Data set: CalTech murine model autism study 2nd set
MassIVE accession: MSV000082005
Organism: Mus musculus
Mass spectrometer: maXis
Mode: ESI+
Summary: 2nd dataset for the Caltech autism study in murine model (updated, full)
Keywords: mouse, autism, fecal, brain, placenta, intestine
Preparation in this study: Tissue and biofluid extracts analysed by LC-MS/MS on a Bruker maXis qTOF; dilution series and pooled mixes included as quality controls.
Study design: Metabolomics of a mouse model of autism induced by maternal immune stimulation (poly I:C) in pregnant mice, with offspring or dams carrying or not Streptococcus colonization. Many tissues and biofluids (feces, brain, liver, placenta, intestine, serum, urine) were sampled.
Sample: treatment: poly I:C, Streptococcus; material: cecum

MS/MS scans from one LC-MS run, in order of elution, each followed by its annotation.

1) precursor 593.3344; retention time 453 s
180.1011 31 C10H14NO2+
273.1590 7 C16H21N2O2+
301.1550 100 C17H21N2O3+
302.1576 17
303.1593 3
305.1880 7
306.1941 3
591.3820 4
593.3328 13 C33H45N4O6+ (precursor)
Annotation: Ion C33H45N4O6+, likely [M+H]+ of C33H44N4O6; structure open. Class: Tetrapyrroles and derivatives. Estimated probability 0.95.
Possible structures for C33H44N4O6 [M+H]+ (probability): Urobilinogen, CCC1=C(C)C(Cc2[nH]c(Cc3[nH]c(CC4NC(=O)C(C)=C4CC)c(C)c3CCC(=O)O)c(CCC(=O)O)c2C)NC1=O (45%); something else (55%)

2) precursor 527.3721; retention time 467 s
95.0850 11 C7H11+
107.0881 8
121.1022 9 C9H13+
135.1205 8
147.1178 8 C11H15+
149.1324 7 C11H17+
161.1320 12 C12H17+
201.1581 8
202.1650 10
203.1802 25 C15H23+
215.1815 12
217.1960 15 C16H25+
227.1797 8 C17H23+
257.2312 8
269.2220 6
405.3558 7
423.3602 100 C30H47O+
424.3631 38
425.3739 9
509.3680 7
525.3192 7
527.3765 9 C33H51O5+ (precursor)
Annotation: Composition C33H51O5+; not identified further. Estimated probability 0.97.

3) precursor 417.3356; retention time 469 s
107.0849 8 C8H11+
133.1034 8
135.1169 11 C10H15+
137.0596 14 C8H9O2+
145.0979 11
147.1178 11 C11H15+
149.1354 8
161.1322 16 C12H17+
175.1510 7
202.1305 7
215.1753 6
257.2215 15
258.2316 8
261.1302 6
283.1017 8
366.0173 8
369.1939 7
399.3253 100 C27H43O2+ (loss of H2O)
400.3307 13
401.3321 8
415.2389 6
415.3124 29
Annotation: Composition C27H45O3+; not identified further. Class: Steroids and steroid derivatives. Estimated probability 1.00.
Possible structures for C27H44O3 [M+H]+ (probability): Secalciferol, C=C1CCC(O)CC1=CC=C1CCCC2(C)C1CCC2C(C)CCC(O)C(C)(C)O (30%); Tacalcitol, C=C1C(=CC=C2CCCC3(C)C2CCC3C(C)CCC(O)C(C)C)CC(O)CC1O (10%); 3-hydroxy-5-cholestenoic acid, CC(CCCC(C)C1CCC2C3CC=C4CC(O)CCC4(C)C3CCC12C)C(=O)O (8%); something else (52%)

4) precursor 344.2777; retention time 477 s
76.0396 64 C2H6NO2+
81.0690 8 C6H9+
83.0848 10 C6H11+
95.0817 6
97.0653 8 C6H9O+
107.0873 6
121.0644 6 C8H9O+
121.1068 10
135.1156 14 C10H15+
136.1270 7
149.1351 6
167.1449 5
177.1513 10 C12H19N+•
233.2269 5 C17H29+
242.1585 5
243.1343 6
309.2391 5
310.7033 6
324.6903 9
326.2699 91 C19H36NO3+ (loss of H2O)
327.2740 17
344.2777 100 C19H38NO4+ (precursor)
Annotation: Composition C19H38NO4+; not identified further. Class: Carboxylic acids and derivatives. Estimated probability 0.93.

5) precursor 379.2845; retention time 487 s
81.0704 5 C6H9+
102.0543 7
123.0219 7
123.0443 95 C7H7O2+
124.1210 5
149.0524 6
153.1333 4
246.9748 4
319.2393 5
321.1546 4
325.6552 4
333.2792 9 C22H37O2+ (loss of CH2O2)
345.7206 4
349.0462 4
359.2405 4
361.2719 100 C23H37O3+ (loss of H2O)
361.3212 4
362.2278 6
362.2832 10
377.2032 4
377.2668 11
379.2813 62 C23H39O4+ (precursor)
Annotation: Ion C23H39O4+, likely [M+H]+ of C23H38O4; structure open. Estimated probability 0.93.
Possible structures for C23H38O4 [M+H]+ (probability): 17-(3,5-dihydroxyphenyl)heptadecanoic acid, O=C(O)CCCCCCCCCCCCCCCCc1cc(O)cc(O)c1 (in silico) (10%); something else (90%)

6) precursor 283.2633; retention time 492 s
85.1017 26 C6H13+
97.1015 13 C7H13+
99.1169 15 C7H15+
109.1008 17 C8H13+
125.0963 14 C8H13O+
135.1171 27 C10H15+
139.1116 16 C9H15O+
149.1313 17 C11H17+
153.1270 17 C10H17O+
157.1205 13
163.1477 18
167.1442 19 C11H19O+
177.1634 13
181.1591 13 C12H21O+
185.1562 13
213.1838 18 C13H25O2+ (loss of C5H10)
247.2410 76 C18H31+ (loss of 2 H2O)
248.2442 13
265.2523 100 C18H33O+ (loss of H2O)
266.2554 22
281.2480 40
283.2639 44 C18H35O2+ (precursor)
Annotation: Composition C18H35O2+; not identified further. Estimated probability 1.00.

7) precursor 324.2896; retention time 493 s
81.0694 3 C6H9+
93.0690 2 C7H9+
95.0859 5 C7H11+
97.0626 2
97.1020 3 C7H13+
99.0802 2 C6H11O+
109.1036 2
121.1005 3 C9H13+
123.1180 1 C9H15+
135.1190 2
149.1350 2
163.1438 2
245.2259 5 C18H29+ (loss of C2H9NO2)
263.2375 3 C18H31O+ (loss of C2H7NO)
265.2578 3
283.2619 3 C18H35O2+ (loss of C2H3N)
284.2702 3
293.2055 2
306.2805 8 C20H36NO+ (loss of H2O)
307.2674 4
322.2399 2
324.2897 100 C20H38NO2+ (precursor)
Annotation: Composition C20H38NO2+; not identified further. Estimated probability 0.98.

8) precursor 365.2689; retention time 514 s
81.0683 7
111.0434 8 C6H7O2+
123.0440 49 C7H7O2+
136.0561 8
140.1135 6
149.0877 6
157.1056 7
165.1052 7
167.0338 9 C8H7O4+
169.1024 6 C13H13+
173.1387 7
177.1469 7
183.0291 6
203.1056 8
239.0907 53
246.7627 9
305.2473 15 C20H33O2+ (loss of C2H4O2)
333.2401 100 C21H33O3+ (loss of CH4O)
335.2480 9
363.2455 49
363.3066 21
365.2697 32 C22H37O4+ (precursor)
Annotation: Composition C22H37O4+; not identified further. Estimated probability 0.96.

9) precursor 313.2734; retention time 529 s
81.0712 21
83.0851 39 C6H11+
95.0859 24 C7H11+
97.1012 41 C7H13+
111.1172 19 C8H15+
121.1021 19 C9H13+
123.1170 14 C9H15+
125.1317 14 C9H17+
135.1165 19 C10H15+
149.1305 16
163.1509 15
175.1469 14
179.1448 12
181.1593 12 C12H21O+
193.1593 13
227.2349 14
245.2260 52 C18H29+ (loss of CH8O3)
263.2370 100 C18H31O+ (loss of CH6O2)
264.2415 14
281.2483 66 C18H33O2+ (loss of CH4O)
282.2493 13
313.2729 23 C19H37O3+ (precursor)
Annotation: Composition C19H37O3+; not identified further. Estimated probability 1.00.

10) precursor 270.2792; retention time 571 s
111.1144 4
119.0873 5
133.9726 7
137.1343 3
158.1553 8
172.1779 11
197.0212 8
210.1238 12
214.1412 9
224.9370 5
228.2319 100 C14H30NO+ (loss of C3H6)
229.2351 11
243.0668 6
246.2505 4
252.0599 6
270.2789 86 C17H36NO+ (precursor)
Annotation: Ion C17H36NO+, likely [M+H]+ of C17H35NO; structure open. Estimated probability 0.93.
Possible structures for C17H35NO [M+H]+ (probability): N-propyltetradecanamide, CCCCCCCCCCCCCC(=O)NCCC (12%); something else (88%)

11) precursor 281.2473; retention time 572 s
83.0866 38 C6H11+
85.1014 20 C6H13+
97.1010 35 C7H13+
111.1177 56 C8H15+
125.1321 30 C9H17+
147.1167 23 C11H15+
151.1142 21
165.1281 19 C11H17O+
175.1486 15
179.1431 19 C12H19O+
183.1383 22 C11H19O2+ (loss of C7H14)
189.1626 15
193.1593 28 C13H21O+ (loss of C5H12O)
207.1755 17 C14H23O+ (loss of C4H10O)
225.2206 18 C15H29O+ (loss of C3H4O)
243.2348 15
245.2255 61 C18H29+ (loss of 2 H2O)
246.2294 13
263.2372 100 C18H31O+ (loss of H2O)
264.2426 24
279.2366 13
281.2474 53 C18H33O2+ (precursor)
Annotation: Composition C18H33O2+; not identified further. Class: Fatty Acyls. Estimated probability 1.00.

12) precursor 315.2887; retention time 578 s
81.0710 7 C6H9+
83.0832 4
85.1011 4 C6H13+
93.0714 4
97.1006 6 C7H13+
109.1007 7 C8H13+
111.1193 4
121.1019 10 C9H13+
135.1185 14
143.1055 5 C8H15O2+
149.1332 10 C11H17+
153.1237 5
163.1497 7
191.1780 5
213.1768 5
223.2080 4
247.2401 28 C18H31+ (loss of CH8O3)
248.2425 7
265.2538 29 C18H33O+ (loss of CH6O2)
297.2778 100 C19H37O2+ (loss of H2O)
298.2830 21
301.2360 5
Annotation: Ion C19H39O3+, likely [M+H]+ of C19H38O3; structure open. Class: Fatty Acyls. Estimated probability 0.97.

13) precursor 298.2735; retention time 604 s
83.0854 8 C6H11+
89.0591 7
95.0863 4
103.0741 3
109.1019 4
117.0975 5
123.1160 5 C9H15+
127.1484 3
145.1293 3
173.1513 4
217.0263 3
227.2059 3
239.2383 31 C16H31O+ (loss of C2H5NO)
240.2350 5
247.2329 3
256.7610 3
256.9557 3
257.2465 100 C16H33O2+ (loss of C2H3N)
258.2510 20
275.2585 30
276.2587 4
Annotation: Composition C18H36NO2+; not identified further. Estimated probability 0.95.

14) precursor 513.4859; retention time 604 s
81.0704 9 C6H9+
85.1019 13 C6H13+
103.0756 7 C5H11O2+
123.1173 10 C9H15+
127.1509 9
137.1330 11 C10H17+
142.0271 7
153.0930 9
153.1308 8
184.0779 6
221.2280 15 C16H29+
239.2386 100 C16H31O+
240.2427 30
257.2141 8
257.2480 82 C16H33O2+
258.2502 21
275.2593 27 C16H35O3+
276.2625 7
369.3467 7
492.4186 7
511.3404 8
511.4420 8
Annotation: Composition C32H65O4+; not identified further. Estimated probability 0.96.

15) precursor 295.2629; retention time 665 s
81.0706 25 C6H9+
93.0694 13 C7H9+
95.0851 34 C7H11+
97.1009 43 C7H13+
111.1180 15 C8H15+
125.1287 13
129.0915 11 C7H13O2+
133.1012 14 C10H13+
153.1665 14
165.1212 15
175.1499 13
177.1684 18
179.1814 18
189.1640 12
197.1549 15 C12H21O2+ (loss of C7H14)
198.1742 14
199.1718 12
221.2253 18 C16H29+ (loss of C3H6O2)
245.2301 39
261.9228 12
263.2368 100 C18H31O+ (loss of CH4O)
295.2658 32 C19H35O2+ (precursor)
Annotation: Composition C19H35O2+; not identified further. Class: Fatty Acyls. Estimated probability 0.99.

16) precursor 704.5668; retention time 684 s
184.0699 8
240.2342 3
240.2666 6
252.2653 15
253.2734 4
254.2469 8 C16H32NO+
270.2782 19 C17H36NO+
271.2861 8
272.2570 3
284.2929 6 C18H38NO+
285.2960 3
288.2924 9
506.4914 20 C33H64NO2+
507.4961 5
524.5043 72 C33H66NO3+
525.5070 23
526.5092 6
542.3038 3
542.5152 100 C33H68NO4+
543.5184 35
544.5134 7
704.5742 10 C39H78NO9+ (precursor)
Annotation: Ion C39H78NO9+, likely [M+H]+ of C39H77NO9; structure open. Class: Sphingolipids. Estimated probability 0.92.

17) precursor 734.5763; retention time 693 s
97.1066 3
175.1304 4
184.0749 6 C12H10NO+
252.2675 4 C17H34N+
254.2885 4
264.2737 15
265.2673 9
272.2579 8 C16H34NO2+
282.2780 51 C18H36NO+
283.2803 6
300.2844 13
313.2673 7
314.2685 5 C18H36NO3+
519.5078 4
554.5134 56 C34H68NO4+
555.5094 12 C38H67O2+
556.5203 9
572.5234 100 C34H70NO5+
573.5284 42
574.5289 10
731.5155 5
732.4972 7
Annotation: Ion C40H80NO10+, likely [M+H]+ of C40H79NO10; structure open. Class: Sphingolipids. Estimated probability 0.96.

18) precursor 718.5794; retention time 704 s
87.0453 10
184.0712 5
254.2848 5 C17H36N+
262.2538 10 C18H32N+
266.2856 15 C18H36N+
270.2809 5 C17H36NO+
282.2798 7 C18H36NO+
284.2957 21 C18H38NO+
294.2840 7
302.3063 7 C18H40NO2+
308.2952 5 C20H38NO+
520.5075 17 C34H66NO2+
521.5108 6
534.4993 5
538.5182 64 C34H68NO3+
539.5170 16 C38H67O+
540.5280 6
556.5306 100 C34H70NO4+
557.5316 43
558.5455 9 C34H72NO4+
697.5505 9
718.5787 27 C40H80NO9+ (precursor)
Annotation: [M+H]+ of HexCer 34:0;O3, C40H79NO9. Estimated probability 0.93.

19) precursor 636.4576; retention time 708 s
109.0988 4
121.1030 4
137.1309 4
186.9108 4
211.2023 6
212.2073 6
261.1744 5
265.9168 4
349.2220 5
381.3257 4
409.2604 5
441.7361 4
494.4176 4 C30H56NO4+
495.4386 100 C31H59O4+
496.4449 65
497.4453 7
531.3686 5
619.4807 4
633.4097 11
633.4794 6
634.4741 6
636.4578 30 C33H67NO8P+ (precursor)
Annotation: Lipid: PE 28:0 (C33H66NO8P, [M+H]+).

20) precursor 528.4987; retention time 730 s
81.0705 2 C6H9+
83.0841 1
109.1010 2 C8H13+
226.2522 2 C15H32N+
238.2546 6 C16H32N+
240.2335 2 C15H30NO+
252.2692 5 C17H34N+
256.2597 8
270.2791 11 C17H36NO+
271.2815 3
274.2733 2 C16H36NO2+
284.3036 1
288.2894 2 C17H38NO2+
296.2584 1
312.2855 1
474.4712 2
492.4759 8 C32H62NO2+ (loss of 2 H2O)
493.4868 3
510.4875 35 C32H64NO3+ (loss of H2O)
511.4934 11
512.4967 3
528.4987 100 C32H66NO4+ (precursor)
Annotation: Ion C32H66NO4+, likely [M+H]+ of C32H65NO4; structure open. Class: Sphingolipids. Estimated probability 0.97.

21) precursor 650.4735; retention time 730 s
211.2065 5 C14H27O+
268.2642 5 C17H34NO+
509.3872 4
509.4568 100 C32H61O4+
510.4603 38
511.4579 4
647.4199 4
650.4749 30 C34H69NO8P+ (precursor)
Annotation: Level 3: PE 29:0 | C34H68NO8P | [M+H]+.

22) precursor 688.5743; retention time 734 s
111.1180 5 C8H15+
184.0728 9
240.2672 9 C16H34N+
242.2501 11
252.2663 9
254.2874 7
256.2619 6 C16H34NO+
257.2627 9
266.2882 7
270.2771 20 C17H36NO+
284.3018 14
302.3027 5
490.4934 5
508.3719 4
508.5110 71 C33H66NO2+
509.5131 38
510.5262 5 C33H68NO2+
526.5202 100 C33H68NO3+
527.5249 25
528.5232 5
550.4797 4
688.5786 10 C39H78NO8+ (precursor)
Annotation: Ion C39H78NO8+, likely [M+H]+ of C39H77NO8; structure open. Class: Sphingolipids. Estimated probability 0.93.

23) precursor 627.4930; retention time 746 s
145.0602 28 C5H9N2O3+
163.0728 17
237.2213 75 C16H29O+
238.2266 12
266.2469 48 C17H32NO+
280.2241 10
294.2422 100 C18H32NO2+
295.2448 37
298.2329 13
312.2562 21 C21H32N2+•
313.2556 10
316.2475 45 C17H34NO4+
317.2625 11
381.2740 39 C21H37N2O4+
399.2867 49 C21H39N2O5+
417.2981 22 C21H41N2O6+
522.4462 27
609.4852 50 C35H65N2O6+ (loss of H2O)
610.4835 21
625.4287 11
625.4648 15
627.4933 79 C35H67N2O7+ (precursor)
Annotation: Ion C35H67N2O7+, likely [M+H]+ of C35H66N2O7; structure open. Class: Carboxylic acids and derivatives. Estimated probability 0.94.
Possible structures for C35H66N2O7 [M+H]+ (probability): NAGlySer 14:0/16:0, CCCCCCCCCCCCCC(=O)OC(CCCCCCCC)CCCCCCC(=O)NCC(=O)NC(CO)C(=O)O (8%); CCCCCCCCCCCCCC(=O)OC(CCCCCCCCCCCCC)CC(=O)NCC(=O)NC(CO)C(=O)O (in silico) (4%); CC(C)CCCCCCCCCCC(=O)OC(CCCCCCCCCCC(C)C)CC(=O)NCC(=O)NC(CO)C(=O)O (in silico) (4%); something else (84%)

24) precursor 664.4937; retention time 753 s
111.1153 6
117.0885 3
123.1132 6
157.1218 6 C9H17O2+
268.2602 5
291.2216 4
299.2584 3
334.2362 3
355.2715 3
493.6644 3
523.4747 100 C33H63O4+
524.4697 32 C32H62NO4+
525.4752 4
551.3251 4
661.4968 6
662.4429 3
662.4964 5
664.4847 33 C35H71NO8P+ (precursor)
Annotation: Fragments are those of a phosphatidylethanolamine. Mass fits PE 30:0, C35H70NO8P, as [M+H]+. Only the total of carbons and double bonds is known.

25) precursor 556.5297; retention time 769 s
95.0863 2 C7H11+
97.1023 1
240.2686 3 C16H34N+
251.2357 2 C17H31O+
252.2704 7 C17H34N+
253.2723 2
266.2850 3 C18H36N+
268.2639 3 C17H34NO+
270.2776 15 C17H36NO+
271.2842 2
284.2951 4 C18H38NO+
288.2887 2 C17H38NO2+
294.2775 1
520.5086 9 C34H66NO2+ (loss of 2 H2O)
521.5125 3
538.4473 2
538.5193 33 C34H68NO3+ (loss of H2O)
539.5229 12
540.5262 1
553.3405 2
553.8491 1
556.5301 100 C34H70NO4+ (precursor)
Annotation: Ion C34H70NO4+, likely [M+H]+ of C34H69NO4; structure open. Class: Sphingolipids. Estimated probability 0.98.
